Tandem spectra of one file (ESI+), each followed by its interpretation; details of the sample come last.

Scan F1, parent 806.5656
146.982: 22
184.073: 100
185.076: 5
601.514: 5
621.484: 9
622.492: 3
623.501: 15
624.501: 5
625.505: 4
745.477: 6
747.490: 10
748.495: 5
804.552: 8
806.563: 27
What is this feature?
Likely formula C46H80NO8P ([M+H]+, ion C46H81NO8P+). Confidence 0.93. tR 8.7 min.
Peaks:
184.073 C5H15NO4P+
621.484 C34H70O7P+
624.501 C40H66NO4+
806.563 C46H81NO8P+ precursor

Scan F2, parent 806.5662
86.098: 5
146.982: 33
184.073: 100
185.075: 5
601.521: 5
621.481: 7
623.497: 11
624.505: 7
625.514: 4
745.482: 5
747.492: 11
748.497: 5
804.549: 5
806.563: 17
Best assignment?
Likely formula C46H80NO8P ([M+H]+, ion C46H81NO8P+). Likely class: Glycerophospholipids. Confidence 0.92. tR 8.8 min.
Peaks:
184.073 C5H15NO4P+
601.521 C39H69O4+
747.492 C43H72O8P+ loss of C3H9N
806.563 C46H81NO8P+ precursor

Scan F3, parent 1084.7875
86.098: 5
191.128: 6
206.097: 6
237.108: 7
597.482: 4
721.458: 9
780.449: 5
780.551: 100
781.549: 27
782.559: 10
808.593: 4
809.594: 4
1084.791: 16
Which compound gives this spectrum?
Unknown. tR 8.9 min.

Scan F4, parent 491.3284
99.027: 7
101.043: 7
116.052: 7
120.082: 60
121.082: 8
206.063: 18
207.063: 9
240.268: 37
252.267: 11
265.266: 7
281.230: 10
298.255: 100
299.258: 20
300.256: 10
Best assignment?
Likely formula C28H46N2O3S ([M+H]+, ion C28H47N2O3S+). Likely class: Carboxylic acids and derivatives. Confidence 0.94. tR 9.3 min.
Structure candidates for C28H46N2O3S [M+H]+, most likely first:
0.19 CCCCCCCCCCCCCCCC1NC(C(=O)NC(Cc2ccccc2)C(=O)O)CS1 (in silico)
0.81 not listed
Peaks:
99.027 C5H7S+
116.052 C5H10NS+
120.082 C8H10N+
206.063 C11H12NOS+
240.268 C16H34N+
252.267 C17H34N+
281.230 C18H33S+
298.255 C21H32N+

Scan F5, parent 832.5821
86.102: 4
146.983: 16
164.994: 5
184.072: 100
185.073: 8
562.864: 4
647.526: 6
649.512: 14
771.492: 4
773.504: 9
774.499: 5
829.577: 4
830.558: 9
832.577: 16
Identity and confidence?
Lipid PC 40:7 (C48H82NO8P, [M+H]+); chains and positions are not fixed. Confidence 0.94. tR 9.8 min.
Peaks:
164.994 C4H6O5P+
184.072 C5H15NO4P+
832.577 C48H83NO8P+ precursor

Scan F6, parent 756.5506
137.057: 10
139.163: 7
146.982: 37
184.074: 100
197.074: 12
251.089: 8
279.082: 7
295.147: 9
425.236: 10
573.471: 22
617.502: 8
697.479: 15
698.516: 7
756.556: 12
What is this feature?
Lipid PC 34:3 (C42H78NO8P, [M+H]+); chains and positions are not fixed. Confidence 1.00. tR 12.7 min.
Peaks:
184.074 C5H15NO4P+
697.479 C39H70O8P+ loss of C3H9N
698.516 C39H73NO7P+ loss of C3H6O
756.556 C42H79NO8P+ precursor

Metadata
Organism or sample type: Mus musculus
Mass spectrometer: maXis 4G
Preparation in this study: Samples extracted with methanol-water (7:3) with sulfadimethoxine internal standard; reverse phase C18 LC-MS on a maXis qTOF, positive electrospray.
Treatment: glycocholic acid gavage
Material: stomach
Extract: methanol-water (7:3)
Data set: Bile acids gavage experiment
